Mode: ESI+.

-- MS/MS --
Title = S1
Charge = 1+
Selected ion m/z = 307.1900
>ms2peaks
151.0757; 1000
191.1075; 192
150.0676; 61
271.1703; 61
Composition C18H27O4+; not identified further. Retention time: 4.3 min.
Peak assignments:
151.0757 C9H11O2+
191.1075 C12H15O2+
271.1703 C18H23O2+

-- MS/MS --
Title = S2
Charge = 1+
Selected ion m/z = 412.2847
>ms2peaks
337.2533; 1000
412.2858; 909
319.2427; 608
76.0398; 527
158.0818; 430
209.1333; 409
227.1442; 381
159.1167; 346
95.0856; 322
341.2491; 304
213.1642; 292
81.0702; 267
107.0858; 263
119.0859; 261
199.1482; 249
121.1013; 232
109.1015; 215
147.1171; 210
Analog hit: glycodeoxycholic acid | CC(CCC(=O)NCC(=O)O)C1CCC2C3CCC4CC(O)CCC4(C)C3CC(O)C12C | [M+H-2H2O]+ | delta -2.0157 | -H2. That gives C26H38NO3+. The formula is firmer than the structure. Retention time: 4.5 min.
Peak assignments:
76.0398 C2H6NO2+
81.0702 C6H9+
95.0856 C7H11+
107.0858 C8H11+
109.1015 C8H13+
119.0859 C9H11+
121.1013 C9H13+
147.1171 C11H15+
158.0818 C7H12NO3+
159.1167 C12H15+
199.1482 C15H19+
209.1333 C16H17+
213.1642 C16H21+
227.1442 C16H19O+
319.2427 C24H31+
337.2533 C24H33O+
412.2858 C26H38NO3+ precursor

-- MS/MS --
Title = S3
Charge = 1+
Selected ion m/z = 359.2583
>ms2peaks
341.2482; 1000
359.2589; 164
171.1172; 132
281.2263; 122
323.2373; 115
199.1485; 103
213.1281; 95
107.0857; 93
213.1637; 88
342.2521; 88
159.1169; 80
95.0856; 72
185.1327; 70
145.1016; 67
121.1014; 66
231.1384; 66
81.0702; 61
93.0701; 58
C23H38O5, [M+H-2H2O]+, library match (level 2). SMILES CC(CC(=O)O)C1CCC2C3C(O)CC4CC(O)CCC4(C)C3CC(O)C12C. Retention time: 4.6 min.
Peak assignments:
107.0857 C8H11+
121.1014 C9H13+
145.1016 C11H13+
159.1169 C12H15+
171.1172 C13H15+
185.1327 C14H17+
199.1485 C15H19+
213.1281 C15H17O+
213.1637 C16H21+
231.1384 C15H19O2+
281.2263 C21H29+
323.2373 C23H31O+
341.2482 C23H33O2+
359.2589 C23H35O3+ precursor

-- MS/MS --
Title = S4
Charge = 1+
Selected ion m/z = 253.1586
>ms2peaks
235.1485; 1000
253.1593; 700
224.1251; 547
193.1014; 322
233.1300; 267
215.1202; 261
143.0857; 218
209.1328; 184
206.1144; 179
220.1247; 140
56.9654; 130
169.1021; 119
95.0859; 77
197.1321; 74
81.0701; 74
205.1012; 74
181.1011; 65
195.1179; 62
Composition C18H21O+; not identified further. Retention time: 4.6 min.
Ranked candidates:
3beta-Hydroxy-5,7,9-estratrien-17-one, CC12CCc3c(ccc4c3CCC(O)C4)C1CCC2=O as [M+H-H2O]+, p=0.05
CC12CCc3c(ccc4c3CC=CC4)C1CCC2=O as [M+H]+ (in silico), p=0.05
none of these, p=0.90
Peak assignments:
81.0701 C6H9+
95.0859 C7H11+
143.0857 C11H11+
169.1021 C13H13+
181.1011 C14H13+
193.1014 C15H13+
195.1179 C15H15+
197.1321 C15H17+
205.1012 C16H13+
209.1328 C16H17+
220.1247 C17H16+•
235.1485 C18H19+
253.1593 C18H21O+ precursor

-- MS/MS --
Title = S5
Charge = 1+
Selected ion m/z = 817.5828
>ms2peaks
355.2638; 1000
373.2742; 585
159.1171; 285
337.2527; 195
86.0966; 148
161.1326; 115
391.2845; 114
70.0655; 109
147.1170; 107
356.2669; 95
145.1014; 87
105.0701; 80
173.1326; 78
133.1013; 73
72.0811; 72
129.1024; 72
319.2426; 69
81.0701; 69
[2M+H]+, C24H40O5, CC(CCC(=O)O)C1CCC2C3C(O)C(O)C4CC(O)CCC4(C)C3CCC12C, Muricholic acid [level 2]. Retention time: 4.7 min.
Peak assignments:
81.0701 C6H9+
105.0701 C8H9+
133.1013 C10H13+
145.1014 C11H13+
147.1170 C11H15+
159.1171 C12H15+
161.1326 C12H17+
173.1326 C13H17+
319.2426 C24H31+
337.2527 C24H33O+
355.2638 C24H35O2+
373.2742 C24H37O3+
391.2845 C24H39O4+

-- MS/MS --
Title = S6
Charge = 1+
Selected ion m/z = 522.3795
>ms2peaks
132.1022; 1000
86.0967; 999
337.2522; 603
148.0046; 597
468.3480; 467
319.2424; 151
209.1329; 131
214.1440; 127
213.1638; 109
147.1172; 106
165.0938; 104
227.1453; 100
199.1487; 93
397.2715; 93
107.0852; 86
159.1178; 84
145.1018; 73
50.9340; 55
Leucocholic acid, CC(C)CC(NC(=O)CCC(C)C1CCC2C3C(O)CC4CC(O)CCC4(C)C3CC(O)C12C)C(=O)O or a close isomer (C30H51NO6, [M+H]+). Class: Steroids and steroid derivatives. Retention time: 5.2 min.
Ranked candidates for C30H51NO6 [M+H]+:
Leucocholic acid, CC(C)CC(NC(=O)CCC(C)C1CCC2C3C(O)CC4CC(O)CCC4(C)C3CC(O)C12C)C(=O)O, p=0.08
Ile-CA, CCC(C)C(NC(=O)CCC(C)C1CCC2C3C(O)CC4CC(O)CCC4(C)C3CC(O)C12C)C(=O)O, p=0.06
CC(CCC(=O)NCCCCCC(=O)O)C1CCC2C3C(O)CC4CC(O)CCC4(C)C3CC(O)C12C, p=0.06
CCC(C)C(NC(=O)CCC(C)C1CCC2C3CC(O)C4CC(O)CCC4(C)C3CC(O)C12C)C(=O)O, p=0.03
COC(=O)C(NC(=O)CCC(C)C1CCC2C3C(O)CC4CC(O)CCC4(C)C3CC(O)C12C)C(C)C, p=0.03
none of these, p=0.74
Peak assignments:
86.0967 C5H12N+
107.0852 C8H11+
132.1022 C6H14NO2+
145.1018 C11H13+
147.1172 C11H15+
159.1178 C12H15+
199.1487 C15H19+
209.1329 C16H17+
213.1638 C16H21+
214.1440 C11H20NO3+
468.3480 C30H46NO3+

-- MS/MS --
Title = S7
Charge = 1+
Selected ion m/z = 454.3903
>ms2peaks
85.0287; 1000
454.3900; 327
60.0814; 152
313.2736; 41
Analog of CAR 16:0; mass difference +54.0470, +C4H6. Likely C27H51NO4, observed as [M+H]+. Retention time: 7.3 min.
Peak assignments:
60.0814 C3H10N+
85.0287 C4H5O2+
454.3900 C27H52NO4+ precursor

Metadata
Source: Mus musculus
Acquired on: Q Exactive
Sample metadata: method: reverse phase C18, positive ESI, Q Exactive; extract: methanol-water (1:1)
Title: ABX 3D Mouse Plates 1-16
Keywords: 3DMouse
Repository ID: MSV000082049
